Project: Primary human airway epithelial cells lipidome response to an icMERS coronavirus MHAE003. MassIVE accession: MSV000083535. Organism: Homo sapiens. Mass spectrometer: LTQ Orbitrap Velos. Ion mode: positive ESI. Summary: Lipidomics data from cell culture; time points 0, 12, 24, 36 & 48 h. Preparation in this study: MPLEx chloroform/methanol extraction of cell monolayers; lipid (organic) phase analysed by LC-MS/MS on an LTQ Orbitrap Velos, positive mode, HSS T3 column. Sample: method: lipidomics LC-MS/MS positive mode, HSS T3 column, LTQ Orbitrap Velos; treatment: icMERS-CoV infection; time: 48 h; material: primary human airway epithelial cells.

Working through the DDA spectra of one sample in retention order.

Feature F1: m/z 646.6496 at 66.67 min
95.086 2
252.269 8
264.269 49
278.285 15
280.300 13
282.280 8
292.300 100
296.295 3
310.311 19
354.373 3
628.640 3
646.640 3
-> Level 3: Cer 43:1;O2 | C43H85NO3 | [M+H-H2O]+.
Peak assignments: 310.311 C20H40NO+; 292.300 C20H38N+; 282.280 C18H36NO+; 280.300 C19H38N+; 278.285 C19H36N+; 264.269 C18H34N+; 252.269 C17H34N+

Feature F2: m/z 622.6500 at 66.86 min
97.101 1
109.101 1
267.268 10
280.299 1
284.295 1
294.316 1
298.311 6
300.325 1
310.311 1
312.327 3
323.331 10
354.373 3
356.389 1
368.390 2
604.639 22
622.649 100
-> Likely formula C41H83NO2 ([M+H]+, ion C41H84NO2+).
Peak assignments: 622.649 C41H84NO2+ (precursor); 604.639 C41H82NO+ (H2O lost); 368.390 C24H50NO+; 354.373 C23H48NO+; 323.331 C22H43O+; 312.327 C20H42NO+; 298.311 C19H40NO+; 267.268 C18H35O+

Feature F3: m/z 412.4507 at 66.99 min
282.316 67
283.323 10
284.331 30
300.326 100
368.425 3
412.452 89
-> Likely formula C27H58NO ([M]+, ion C27H58NO+).
Peak assignments: 412.452 C27H58NO+ (precursor); 300.326 C19H42NO+; 284.331 C19H42N+; 282.316 C19H40N+

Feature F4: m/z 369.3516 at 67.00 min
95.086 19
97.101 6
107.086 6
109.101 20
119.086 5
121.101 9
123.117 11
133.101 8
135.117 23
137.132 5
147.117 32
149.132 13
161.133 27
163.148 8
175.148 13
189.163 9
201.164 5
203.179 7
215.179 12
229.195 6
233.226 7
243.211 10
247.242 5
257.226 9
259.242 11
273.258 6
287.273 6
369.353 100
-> Ion formula C27H45+; adduct and structure open.
Peak assignments: 369.353 C27H45+ (precursor); 287.273 C21H35+ (C6H10 lost); 273.258 C20H33+ (C7H12 lost); 259.242 C19H31+; 257.226 C19H29+; 247.242 C18H31+; 243.211 C18H27+; 233.226 C17H29+; 229.195 C17H25+; 215.179 C16H23+; 203.179 C15H23+; 201.164 C15H21+; 189.163 C14H21+; 175.148 C13H19+; 163.148 C12H19+; 161.133 C12H17+; 149.132 C11H17+; 147.117 C11H15+; 137.132 C10H17+; 135.117 C10H15+; 133.101 C10H13+; 123.117 C9H15+; 121.101 C9H13+; 119.086 C9H11+; 109.101 C8H13+; 107.086 C8H11+; 97.101 C7H13+; 95.086 C7H11+

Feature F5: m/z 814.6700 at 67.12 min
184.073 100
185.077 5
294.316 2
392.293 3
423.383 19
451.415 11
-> Level 4: C47H93NO7P+.
Peak assignments: 451.415 C29H55O3+; 423.383 C27H51O3+; 184.073 C5H15NO4P+

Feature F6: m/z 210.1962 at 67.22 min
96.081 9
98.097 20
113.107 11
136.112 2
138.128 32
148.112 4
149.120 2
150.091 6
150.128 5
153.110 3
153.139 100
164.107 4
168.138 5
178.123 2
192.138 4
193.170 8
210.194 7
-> Likely formula C12H23N3 ([M+H]+, ion C12H24N3+).
Peak assignments: 193.170 C12H21N2+ (NH3 lost); 153.139 C9H17N2+ (C3H7N lost); 150.128 C10H16N+ (C2H8N2 lost); 138.128 C9H16N+ (C3H8N2 lost); 113.107 C6H13N2+ (C6H11N lost); 98.097 C6H12N+; 96.081 C6H10N+

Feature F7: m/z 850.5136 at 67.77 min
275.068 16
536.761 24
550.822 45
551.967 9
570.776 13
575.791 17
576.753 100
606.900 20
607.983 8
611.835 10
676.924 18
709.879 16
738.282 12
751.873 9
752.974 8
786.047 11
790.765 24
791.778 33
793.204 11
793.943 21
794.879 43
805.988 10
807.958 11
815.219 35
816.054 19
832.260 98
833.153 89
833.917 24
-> No annotation.

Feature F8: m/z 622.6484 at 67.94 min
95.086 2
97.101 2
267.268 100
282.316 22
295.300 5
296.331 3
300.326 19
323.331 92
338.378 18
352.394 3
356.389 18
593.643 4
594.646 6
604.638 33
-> Tentative composition C41H84NO2+.
Peak assignments: 604.638 C41H82NO+ (H2O lost); 356.389 C23H50NO+; 338.378 C23H48N+; 323.331 C22H43O+; 300.326 C19H42NO+; 295.300 C20H39O+; 282.316 C19H40N+; 267.268 C18H35O+

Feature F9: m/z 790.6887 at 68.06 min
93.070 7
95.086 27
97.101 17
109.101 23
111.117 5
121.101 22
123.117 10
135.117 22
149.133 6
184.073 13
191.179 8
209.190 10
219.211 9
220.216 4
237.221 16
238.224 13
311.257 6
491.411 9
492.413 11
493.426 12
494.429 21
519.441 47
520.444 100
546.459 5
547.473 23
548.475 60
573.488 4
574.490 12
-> Lipid: TG 46:3 (C49H88O6, [M+NH4]+). Sum composition; the individual chains are not resolved.
Peak assignments: 573.488 C37H65O4+; 547.473 C35H63O4+; 519.441 C33H59O4+; 493.426 C31H57O4+; 491.411 C31H55O4+; 311.257 C19H35O3+; 237.221 C16H29O+; 219.211 C16H27+; 209.190 C14H25O+; 191.179 C14H23+; 149.133 C11H17+; 135.117 C10H15+; 123.117 C9H15+; 121.101 C9H13+; 111.117 C8H15+; 109.101 C8H13+; 97.101 C7H13+; 95.086 C7H11+; 93.070 C7H9+

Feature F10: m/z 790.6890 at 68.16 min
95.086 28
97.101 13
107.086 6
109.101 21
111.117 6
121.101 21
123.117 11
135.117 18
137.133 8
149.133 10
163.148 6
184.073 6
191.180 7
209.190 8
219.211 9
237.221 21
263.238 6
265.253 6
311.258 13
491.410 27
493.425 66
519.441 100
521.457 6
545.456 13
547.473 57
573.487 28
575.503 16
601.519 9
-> Level 3: TG 46:3 | C49H88O6 | [M+NH4]+. Only the total of carbons and double bonds is known.
Peak assignments: 601.519 C39H69O4+; 575.503 C37H67O4+; 573.487 C37H65O4+; 547.473 C35H63O4+; 545.456 C35H61O4+; 521.457 C33H61O4+; 519.441 C33H59O4+; 493.425 C31H57O4+; 491.410 C31H55O4+; 311.258 C19H35O3+; 265.253 C18H33O+; 263.238 C18H31O+; 237.221 C16H29O+; 219.211 C16H27+; 209.190 C14H25O+; 191.180 C14H23+; 163.148 C12H19+; 149.133 C11H17+; 137.133 C10H17+; 135.117 C10H15+; 123.117 C9H15+; 121.101 C9H13+; 111.117 C8H15+; 109.101 C8H13+; 107.086 C8H11+; 97.101 C7H13+; 95.086 C7H11+

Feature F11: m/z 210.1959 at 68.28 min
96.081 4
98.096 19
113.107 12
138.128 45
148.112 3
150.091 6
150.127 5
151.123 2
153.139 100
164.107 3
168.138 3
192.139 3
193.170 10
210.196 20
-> Likely formula C12H23N3 ([M+H]+, ion C12H24N3+).
Peak assignments: 210.196 C12H24N3+ (precursor); 193.170 C12H21N2+ (NH3 lost); 153.139 C9H17N2+ (C3H7N lost); 150.127 C10H16N+ (C2H8N2 lost); 138.128 C9H16N+ (C3H8N2 lost); 113.107 C6H13N2+ (C6H11N lost); 98.096 C6H12N+; 96.081 C6H10N+

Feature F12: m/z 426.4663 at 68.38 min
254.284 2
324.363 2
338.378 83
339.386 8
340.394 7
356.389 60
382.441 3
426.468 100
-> Ion formula C28H60NO+; adduct and structure open. Class: Organonitrogen compounds.
Peak assignments: 426.468 C28H60NO+ (precursor); 356.389 C23H50NO+ (C5H10 lost); 340.394 C23H50N+ (C5H10O lost); 338.378 C23H48N+ (C5H12O lost)

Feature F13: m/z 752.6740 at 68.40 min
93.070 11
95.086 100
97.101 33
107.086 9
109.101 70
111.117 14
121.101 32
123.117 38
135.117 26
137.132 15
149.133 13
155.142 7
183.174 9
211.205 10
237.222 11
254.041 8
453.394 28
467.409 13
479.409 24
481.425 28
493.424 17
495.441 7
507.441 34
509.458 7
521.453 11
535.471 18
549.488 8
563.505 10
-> triacylglycerol; TG 43:1; C46H86O6; [M+NH4]+. Only the total of carbons and double bonds is known.
Peak assignments: 563.505 C36H67O4+; 549.488 C35H65O4+; 535.471 C34H63O4+; 521.453 C33H61O4+; 509.458 C32H61O4+; 507.441 C32H59O4+; 495.441 C31H59O4+; 493.424 C31H57O4+; 481.425 C30H57O4+; 479.409 C30H55O4+; 467.409 C29H55O4+; 453.394 C28H53O4+; 237.222 C16H29O+; 211.205 C14H27O+; 183.174 C12H23O+; 155.142 C10H19O+; 149.133 C11H17+; 137.132 C10H17+; 135.117 C10H15+; 123.117 C9H15+; 121.101 C9H13+; 111.117 C8H15+; 109.101 C8H13+; 107.086 C8H11+; 97.101 C7H13+; 95.086 C7H11+; 93.070 C7H9+

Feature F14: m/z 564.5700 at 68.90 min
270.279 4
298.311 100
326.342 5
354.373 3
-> Ion formula C37H74NO2+; adduct and structure open.
Peak assignments: 326.342 C21H44NO+; 298.311 C19H40NO+

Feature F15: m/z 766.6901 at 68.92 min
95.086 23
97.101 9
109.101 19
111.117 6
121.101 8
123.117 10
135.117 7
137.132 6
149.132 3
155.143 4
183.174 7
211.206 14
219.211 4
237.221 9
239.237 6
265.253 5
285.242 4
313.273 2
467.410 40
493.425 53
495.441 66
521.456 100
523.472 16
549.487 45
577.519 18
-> [M+NH4]+ of TG 44:1, C47H88O6 (rule-based lipid annotation).
Peak assignments: 577.519 C37H69O4+; 549.487 C35H65O4+; 523.472 C33H63O4+; 521.456 C33H61O4+; 495.441 C31H59O4+; 493.425 C31H57O4+; 467.410 C29H55O4+; 285.242 C17H33O3+; 265.253 C18H33O+; 239.237 C16H31O+; 237.221 C16H29O+; 219.211 C16H27+; 211.206 C14H27O+; 183.174 C12H23O+; 137.132 C10H17+; 135.117 C10H15+; 123.117 C9H15+; 121.101 C9H13+; 111.117 C8H15+; 109.101 C8H13+; 97.101 C7H13+; 95.086 C7H11+

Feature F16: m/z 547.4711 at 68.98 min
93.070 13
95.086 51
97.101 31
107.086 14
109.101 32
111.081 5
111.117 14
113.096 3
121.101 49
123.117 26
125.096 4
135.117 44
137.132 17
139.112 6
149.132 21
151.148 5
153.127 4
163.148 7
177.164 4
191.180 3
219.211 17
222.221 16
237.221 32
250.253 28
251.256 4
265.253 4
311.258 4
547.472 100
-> Ion formula C35H63O4+; adduct and structure open.
Peak assignments: 547.472 C35H63O4+ (precursor); 311.258 C19H35O3+; 265.253 C18H33O+; 237.221 C16H29O+; 219.211 C16H27+; 191.180 C14H23+; 177.164 C13H21+; 163.148 C12H19+; 153.127 C10H17O+; 151.148 C11H19+; 149.132 C11H17+; 139.112 C9H15O+; 137.132 C10H17+; 135.117 C10H15+; 125.096 C8H13O+; 123.117 C9H15+; 121.101 C9H13+; 113.096 C7H13O+; 111.117 C8H15+; 111.081 C7H11O+; 109.101 C8H13+; 107.086 C8H11+; 97.101 C7H13+; 95.086 C7H11+; 93.070 C7H9+

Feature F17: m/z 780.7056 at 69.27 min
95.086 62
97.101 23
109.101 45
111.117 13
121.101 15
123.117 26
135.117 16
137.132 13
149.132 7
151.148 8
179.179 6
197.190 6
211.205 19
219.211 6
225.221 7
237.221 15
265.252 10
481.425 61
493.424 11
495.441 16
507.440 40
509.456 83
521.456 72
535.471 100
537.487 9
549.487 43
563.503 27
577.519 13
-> Lipid: TG 45:1 (C48H90O6, [M+NH4]+).
Peak assignments: 577.519 C37H69O4+; 563.503 C36H67O4+; 549.487 C35H65O4+; 537.487 C34H65O4+; 535.471 C34H63O4+; 521.456 C33H61O4+; 509.456 C32H61O4+; 507.440 C32H59O4+; 495.441 C31H59O4+; 493.424 C31H57O4+; 481.425 C30H57O4+; 265.252 C18H33O+; 237.221 C16H29O+; 225.221 C15H29O+; 219.211 C16H27+; 211.205 C14H27O+; 197.190 C13H25O+; 179.179 C13H23+; 151.148 C11H19+; 149.132 C11H17+; 137.132 C10H17+; 135.117 C10H15+; 123.117 C9H15+; 121.101 C9H13+; 111.117 C8H15+; 109.101 C8H13+; 97.101 C7H13+; 95.086 C7H11+

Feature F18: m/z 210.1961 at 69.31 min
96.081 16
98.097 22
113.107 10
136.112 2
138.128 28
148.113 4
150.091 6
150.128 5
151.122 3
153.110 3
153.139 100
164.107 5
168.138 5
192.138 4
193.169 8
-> Likely formula C12H23N3 ([M+H]+, ion C12H24N3+).
Peak assignments: 193.169 C12H21N2+ (NH3 lost); 153.139 C9H17N2+ (C3H7N lost); 150.128 C10H16N+ (C2H8N2 lost); 138.128 C9H16N+ (C3H8N2 lost); 113.107 C6H13N2+ (C6H11N lost); 98.097 C6H12N+; 96.081 C6H10N+

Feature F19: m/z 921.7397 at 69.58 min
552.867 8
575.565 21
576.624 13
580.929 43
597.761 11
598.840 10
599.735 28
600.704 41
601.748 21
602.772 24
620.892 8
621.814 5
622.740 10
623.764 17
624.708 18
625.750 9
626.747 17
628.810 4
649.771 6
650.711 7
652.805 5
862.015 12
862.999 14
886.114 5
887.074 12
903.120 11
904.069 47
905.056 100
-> Unknown.

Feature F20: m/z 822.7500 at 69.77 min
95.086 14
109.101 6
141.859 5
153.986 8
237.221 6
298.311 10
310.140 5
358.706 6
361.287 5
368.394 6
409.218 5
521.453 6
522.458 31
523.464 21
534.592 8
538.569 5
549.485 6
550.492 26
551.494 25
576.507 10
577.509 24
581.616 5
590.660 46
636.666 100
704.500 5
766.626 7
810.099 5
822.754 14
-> Ion formula C51H100NO6+; adduct and structure open. Class: Glycerolipids.
Peak assignments: 822.754 C51H100NO6+ (precursor); 636.666 C42H86NO2+; 590.660 C41H84N+; 577.509 C36H67NO4+•; 549.485 C35H65O4+; 521.453 C33H61O4+; 361.287 C27H37+; 298.311 C19H40NO+; 237.221 C16H29O+; 109.101 C8H13+; 95.086 C7H11+

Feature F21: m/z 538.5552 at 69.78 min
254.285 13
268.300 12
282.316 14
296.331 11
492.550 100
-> Likely formula C35H71NO2 ([M+H]+, ion C35H72NO2+).
Candidates for C35H71NO2 [M+H]+, with the chance of each: 5% CCCCCCCCCCCCCCCCCC(NCCCCCCCCCCCCCCCC)C(=O)O (in silico); 4% CCCCCCCCCCCCCCCCCCNC(CCCCCCCCCCCCCCC)C(=O)O (in silico); 3% CCCCCCCCCCCCCCCCCCC(NCCCCCCCCCCCCCCC)C(=O)O (in silico); 88% something else
Peak assignments: 492.550 C34H70N+ (CH2O2 lost); 296.331 C20H42N+; 282.316 C19H40N+; 268.300 C18H38N+; 254.285 C17H36N+

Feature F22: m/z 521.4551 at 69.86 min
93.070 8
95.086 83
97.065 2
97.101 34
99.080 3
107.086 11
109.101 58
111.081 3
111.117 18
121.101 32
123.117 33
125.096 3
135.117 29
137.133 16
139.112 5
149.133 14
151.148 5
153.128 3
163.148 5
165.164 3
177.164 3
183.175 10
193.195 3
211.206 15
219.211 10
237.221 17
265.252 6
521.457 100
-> Ion formula C33H61O4+; adduct and structure open.
Peak assignments: 521.457 C33H61O4+ (precursor); 265.252 C18H33O+; 237.221 C16H29O+; 219.211 C16H27+; 211.206 C14H27O+; 183.175 C12H23O+; 163.148 C12H19+; 151.148 C11H19+; 149.133 C11H17+; 139.112 C9H15O+; 137.133 C10H17+; 135.117 C10H15+; 123.117 C9H15+; 121.101 C9H13+; 111.117 C8H15+; 111.081 C7H11O+; 109.101 C8H13+; 107.086 C8H11+; 99.080 C6H11O+; 97.101 C7H13+; 95.086 C7H11+; 93.070 C7H9+
